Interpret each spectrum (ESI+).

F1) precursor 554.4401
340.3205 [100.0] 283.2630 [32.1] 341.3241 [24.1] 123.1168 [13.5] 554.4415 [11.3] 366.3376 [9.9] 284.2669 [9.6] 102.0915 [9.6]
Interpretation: Ion formula C32H60NO6+; adduct and structure open. Estimated probability 0.96. tR 518 s.

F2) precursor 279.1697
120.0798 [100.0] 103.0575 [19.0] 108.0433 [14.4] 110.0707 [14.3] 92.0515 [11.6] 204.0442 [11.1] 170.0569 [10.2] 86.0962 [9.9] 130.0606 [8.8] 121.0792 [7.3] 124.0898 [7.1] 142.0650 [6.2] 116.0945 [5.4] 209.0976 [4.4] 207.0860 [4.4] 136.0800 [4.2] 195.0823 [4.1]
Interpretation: Likely formula C15H22N2O3 ([M+H]+, ion C15H23N2O3+). Class: Carboxylic acids and derivatives. Estimated probability 0.92. tR 200 s.
Possible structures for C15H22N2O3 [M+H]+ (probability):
  H-Phe-Leu-OH, CC(C)CC(NC(=O)C(N)Cc1ccccc1)C(=O)O (0.14)
  Phenylalanylisoleucine, CCC(C)C(NC(=O)C(N)Cc1ccccc1)C(=O)O (0.06)
  not listed (0.80)

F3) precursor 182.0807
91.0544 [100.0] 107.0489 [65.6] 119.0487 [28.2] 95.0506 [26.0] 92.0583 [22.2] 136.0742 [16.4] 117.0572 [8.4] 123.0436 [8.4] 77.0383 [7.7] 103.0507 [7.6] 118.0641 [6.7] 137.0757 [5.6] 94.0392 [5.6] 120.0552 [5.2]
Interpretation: Main product ions: 107.0489 C7H7O+, 91.0544 C7H7+. Ion formula C9H12NO3+; adduct and structure open. Estimated probability 1.00. tR 22 s.

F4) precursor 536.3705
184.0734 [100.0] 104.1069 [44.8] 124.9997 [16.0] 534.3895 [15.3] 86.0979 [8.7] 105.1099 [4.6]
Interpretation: Fragment formulas: 124.9997 C2H6O4P+, 104.1069 C5H14NO+. lysophosphatidylcholine; LPC 19:1; C27H54NO7P; [M+H]+. tR 435 s.

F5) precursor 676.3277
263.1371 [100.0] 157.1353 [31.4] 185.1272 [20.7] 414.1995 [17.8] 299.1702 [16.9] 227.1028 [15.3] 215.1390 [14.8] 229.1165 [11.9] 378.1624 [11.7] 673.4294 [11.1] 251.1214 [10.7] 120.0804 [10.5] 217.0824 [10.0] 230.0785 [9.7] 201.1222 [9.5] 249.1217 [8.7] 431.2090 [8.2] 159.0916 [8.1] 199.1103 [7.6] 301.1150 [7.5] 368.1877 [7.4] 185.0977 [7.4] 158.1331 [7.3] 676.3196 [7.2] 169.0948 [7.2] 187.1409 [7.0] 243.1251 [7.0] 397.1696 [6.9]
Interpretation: Likely formula C31H45N7O10 ([M+H]+, ion C31H46N7O10+). Class: Peptidomimetics. Estimated probability 0.91. tR 227 s.

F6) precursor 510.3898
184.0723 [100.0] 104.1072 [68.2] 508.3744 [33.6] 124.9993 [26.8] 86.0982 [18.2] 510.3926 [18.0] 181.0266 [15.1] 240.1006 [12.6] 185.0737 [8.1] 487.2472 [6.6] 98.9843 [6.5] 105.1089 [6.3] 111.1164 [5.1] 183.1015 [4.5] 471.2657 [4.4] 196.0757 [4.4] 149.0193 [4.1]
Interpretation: Ion formula C26H57NO6P+; adduct and structure open. Estimated probability 1.00. tR 465 s.

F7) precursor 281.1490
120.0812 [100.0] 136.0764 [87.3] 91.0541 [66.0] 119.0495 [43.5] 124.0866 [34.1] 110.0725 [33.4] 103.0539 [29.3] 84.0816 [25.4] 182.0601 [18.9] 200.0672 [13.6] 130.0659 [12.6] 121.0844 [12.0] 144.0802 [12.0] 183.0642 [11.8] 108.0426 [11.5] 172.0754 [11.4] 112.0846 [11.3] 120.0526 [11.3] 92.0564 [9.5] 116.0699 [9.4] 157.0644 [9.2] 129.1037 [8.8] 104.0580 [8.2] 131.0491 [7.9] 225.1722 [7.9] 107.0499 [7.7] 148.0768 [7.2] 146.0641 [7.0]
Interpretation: Fragments: 182.0601 C12H8NO+, 144.0802 C10H10N+, 120.0812 C8H10N+, 119.0495 C8H7O+, 103.0539 C8H7+, 91.0541 C7H7+. Likely formula C14H20N2O4 ([M+H]+, ion C14H21N2O4+). Class: Carboxylic acids and derivatives. Estimated probability 0.93. tR 32 s.

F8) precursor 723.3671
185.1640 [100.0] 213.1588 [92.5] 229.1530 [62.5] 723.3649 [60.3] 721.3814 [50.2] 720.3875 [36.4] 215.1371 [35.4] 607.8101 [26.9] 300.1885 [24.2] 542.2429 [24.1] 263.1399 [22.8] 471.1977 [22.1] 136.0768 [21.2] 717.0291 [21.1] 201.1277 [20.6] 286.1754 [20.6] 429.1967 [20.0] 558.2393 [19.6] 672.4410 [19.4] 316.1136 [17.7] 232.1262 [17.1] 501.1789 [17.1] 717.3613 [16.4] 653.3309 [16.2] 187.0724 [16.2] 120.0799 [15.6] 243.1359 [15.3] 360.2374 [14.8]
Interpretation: Assigned ions: 263.1399 C12H16FN6+, 213.1588 C11H21N2O2+, 185.1640 C10H21N2O+, 136.0768 C5H11FNO2+. Formula C39H44F2N10O2 ([M+H]+), rings plus double bonds: 22. No structure assigned. tR 235 s.

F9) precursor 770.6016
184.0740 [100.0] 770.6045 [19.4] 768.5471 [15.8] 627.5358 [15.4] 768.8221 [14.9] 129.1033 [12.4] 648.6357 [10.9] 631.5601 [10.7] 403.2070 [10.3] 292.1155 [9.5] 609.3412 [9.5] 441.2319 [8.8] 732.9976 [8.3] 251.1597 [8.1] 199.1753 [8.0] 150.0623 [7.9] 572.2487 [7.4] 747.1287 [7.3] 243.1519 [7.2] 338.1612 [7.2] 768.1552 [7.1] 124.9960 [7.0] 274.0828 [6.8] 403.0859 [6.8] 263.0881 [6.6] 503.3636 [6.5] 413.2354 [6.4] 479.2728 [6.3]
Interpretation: [M+H]+ of PC O-36:3, C44H84NO7P (rule-based lipid annotation). Only the total of carbons and double bonds is known. tR 355 s.

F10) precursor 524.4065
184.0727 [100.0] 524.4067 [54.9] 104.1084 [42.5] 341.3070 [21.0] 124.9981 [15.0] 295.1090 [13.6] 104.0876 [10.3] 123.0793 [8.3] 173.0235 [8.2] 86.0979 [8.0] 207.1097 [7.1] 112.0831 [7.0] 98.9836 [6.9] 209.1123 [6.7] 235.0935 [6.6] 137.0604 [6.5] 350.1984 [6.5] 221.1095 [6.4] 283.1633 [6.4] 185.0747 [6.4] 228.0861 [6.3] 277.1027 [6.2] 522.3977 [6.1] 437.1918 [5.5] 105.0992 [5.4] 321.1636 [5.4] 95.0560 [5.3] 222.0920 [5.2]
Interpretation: Likely formula C27H58NO6P ([M+H]+, ion C27H59NO6P+). Estimated probability 0.99. tR 482 s.
Possible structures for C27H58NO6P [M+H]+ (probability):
  Edelfosine, CCCCCCCCCCCCCCCCCCOCC(COP(=O)([O-])OCC[N+](C)(C)C)OC (0.47)
  PC(O-1:0/O-18:0), CCCCCCCCCCCCCCCCCCOC(COC)COP(=O)([O-])OCC[N+](C)(C)C (0.06)
  not listed (0.47)

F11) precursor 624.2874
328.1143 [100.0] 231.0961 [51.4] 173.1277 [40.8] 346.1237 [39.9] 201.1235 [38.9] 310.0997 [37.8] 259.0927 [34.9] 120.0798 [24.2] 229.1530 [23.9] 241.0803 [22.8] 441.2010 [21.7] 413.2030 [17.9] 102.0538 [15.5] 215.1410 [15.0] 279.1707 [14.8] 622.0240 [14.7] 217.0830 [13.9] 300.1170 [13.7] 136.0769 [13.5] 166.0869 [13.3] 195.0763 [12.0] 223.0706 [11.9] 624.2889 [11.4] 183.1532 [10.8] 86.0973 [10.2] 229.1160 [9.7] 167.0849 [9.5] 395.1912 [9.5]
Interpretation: Likely formula C28H41N5O11 ([M+H]+, ion C28H42N5O11+). Estimated probability 0.93. tR 230 s.
Possible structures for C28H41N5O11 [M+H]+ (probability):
  CCC(C)C(NC(=O)C(CO)NC(=O)C(CCC(=O)O)NC(=O)C(N)CCC(=O)O)C(=O)NC(Cc1ccccc1)C(=O)O (in silico) (0.07)
  CC(C)CC(NC(=O)C(CO)NC(=O)C(CCC(=O)O)NC(=O)C(N)CCC(=O)O)C(=O)NC(Cc1ccccc1)C(=O)O (in silico) (0.03)
  not listed (0.90)

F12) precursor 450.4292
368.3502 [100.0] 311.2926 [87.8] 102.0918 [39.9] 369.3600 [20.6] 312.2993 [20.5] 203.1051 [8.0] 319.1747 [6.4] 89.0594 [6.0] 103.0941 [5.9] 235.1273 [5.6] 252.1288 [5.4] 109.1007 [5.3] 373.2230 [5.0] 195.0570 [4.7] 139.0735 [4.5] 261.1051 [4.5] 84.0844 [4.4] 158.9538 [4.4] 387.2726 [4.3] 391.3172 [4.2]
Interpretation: Ion formula C29H56NO2+; adduct and structure open. Estimated probability 0.97. tR 582 s.

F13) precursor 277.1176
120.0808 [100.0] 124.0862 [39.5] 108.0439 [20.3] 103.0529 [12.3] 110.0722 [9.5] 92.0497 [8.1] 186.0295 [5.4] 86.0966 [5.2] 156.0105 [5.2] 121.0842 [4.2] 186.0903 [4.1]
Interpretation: Likely formula C14H16N2O4 ([M+H]+, ion C14H17N2O4+). Estimated probability 0.91. tR 199 s.

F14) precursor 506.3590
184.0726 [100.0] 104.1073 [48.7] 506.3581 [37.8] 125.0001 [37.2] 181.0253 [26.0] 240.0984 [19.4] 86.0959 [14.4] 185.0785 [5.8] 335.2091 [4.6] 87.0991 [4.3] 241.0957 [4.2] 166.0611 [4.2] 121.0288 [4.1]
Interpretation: Peaks explained: 240.0984 C8H19NO5P+, 181.0253 C5H10O5P+, 125.0001 C2H6O4P+, 104.1073 C5H14NO+. [M+H]+ of LPC O-18:2, C26H52NO6P. Estimated probability 0.91. tR 434 s.

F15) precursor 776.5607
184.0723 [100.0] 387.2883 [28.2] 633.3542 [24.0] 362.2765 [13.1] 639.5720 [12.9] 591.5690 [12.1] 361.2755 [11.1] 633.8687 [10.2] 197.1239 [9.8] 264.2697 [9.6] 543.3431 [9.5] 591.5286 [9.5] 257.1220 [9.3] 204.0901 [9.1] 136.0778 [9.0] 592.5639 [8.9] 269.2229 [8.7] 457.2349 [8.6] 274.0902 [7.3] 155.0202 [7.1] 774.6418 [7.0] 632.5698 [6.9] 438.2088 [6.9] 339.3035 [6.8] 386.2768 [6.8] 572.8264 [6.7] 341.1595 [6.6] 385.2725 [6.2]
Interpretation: Level 4: C45H79NO7P+. tR 383 s.

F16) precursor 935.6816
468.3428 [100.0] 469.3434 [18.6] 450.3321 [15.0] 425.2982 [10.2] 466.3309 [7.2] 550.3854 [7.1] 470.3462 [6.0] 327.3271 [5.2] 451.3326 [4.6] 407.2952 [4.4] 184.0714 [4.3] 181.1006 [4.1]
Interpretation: Ion formula C46H101N2O12P2+; adduct and structure open. Class: Glycerophospholipids. Estimated probability 0.98. tR 455 s.

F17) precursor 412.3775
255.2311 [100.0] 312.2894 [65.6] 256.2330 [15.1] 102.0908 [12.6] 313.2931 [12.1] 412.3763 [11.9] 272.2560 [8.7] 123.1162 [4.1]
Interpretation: Assigned ions: 312.2894 C19H38NO2+, 255.2311 C16H31O2+, 123.1162 C9H15+, 102.0908 C5H12NO+. Likely formula C25H49NO3 ([M+H]+, ion C25H50NO3+). Estimated probability 0.92. tR 430 s.
Possible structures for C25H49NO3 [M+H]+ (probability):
  CCCCCCCCCCCCCC(=O)OCCN1C(C)(C)CC(O)CC1(C)C (in silico) (0.20)
  not listed (0.80)

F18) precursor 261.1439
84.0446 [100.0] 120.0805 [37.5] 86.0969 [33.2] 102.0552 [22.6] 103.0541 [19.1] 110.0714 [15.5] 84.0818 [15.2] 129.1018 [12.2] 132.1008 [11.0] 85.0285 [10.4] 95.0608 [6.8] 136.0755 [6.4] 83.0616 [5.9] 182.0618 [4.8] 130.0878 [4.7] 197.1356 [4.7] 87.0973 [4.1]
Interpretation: Likely formula C11H20N2O5 ([M+H]+, ion C11H21N2O5+). Estimated probability 0.97. tR 31 s.
Possible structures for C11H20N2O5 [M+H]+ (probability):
  Glu-Leu, CC(C)CC(NC(=O)C(N)CCC(=O)O)C(=O)O (0.06)
  glutamylisoleucine, CCC(C)C(NC(=O)C(N)CCC(=O)O)C(=O)O (0.04)
  not listed (0.90)

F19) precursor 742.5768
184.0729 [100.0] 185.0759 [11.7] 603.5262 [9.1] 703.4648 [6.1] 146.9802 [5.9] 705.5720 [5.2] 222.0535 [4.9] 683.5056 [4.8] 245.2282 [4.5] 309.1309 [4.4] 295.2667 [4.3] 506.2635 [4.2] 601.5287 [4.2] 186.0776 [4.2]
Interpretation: No annotation. tR 713 s.

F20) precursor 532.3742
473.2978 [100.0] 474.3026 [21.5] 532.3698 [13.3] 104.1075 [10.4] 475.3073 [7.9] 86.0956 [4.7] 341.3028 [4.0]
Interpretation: Likely formula C26H56NO6P ([M+Na]+, ion C26H56NNaO6P+). Estimated probability 0.94. tR 457 s.
Possible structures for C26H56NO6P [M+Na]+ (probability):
  CCCCCCCCCCCCCCCCCOCC(COP(=O)([O-])OCC[N+](C)(C)C)OC (0.07)
  1-O-Hexadecyl-2-O-ethyl-glycero-3-phosphocholine, CCCCCCCCCCCCCCCCOCC(COP(=O)([O-])OCC[N+](C)(C)C)OCC (0.04)
  not listed (0.89)

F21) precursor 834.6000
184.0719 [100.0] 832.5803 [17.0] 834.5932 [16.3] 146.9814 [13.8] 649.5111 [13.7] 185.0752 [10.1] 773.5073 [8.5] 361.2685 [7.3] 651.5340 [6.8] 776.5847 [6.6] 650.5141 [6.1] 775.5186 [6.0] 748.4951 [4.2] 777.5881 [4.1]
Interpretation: [M+H]+ of PC 40:6, C48H84NO8P. Estimated probability 0.93. tR 790 s.

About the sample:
Source: Homo sapiens
Mass spectrometer: maXis
Extract: ethyl acetate and methanol
Material: sputum
Clinical group: cystic fibrosis
Method: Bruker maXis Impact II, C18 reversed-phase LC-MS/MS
Project: Longitudinal CF Sputum Samples
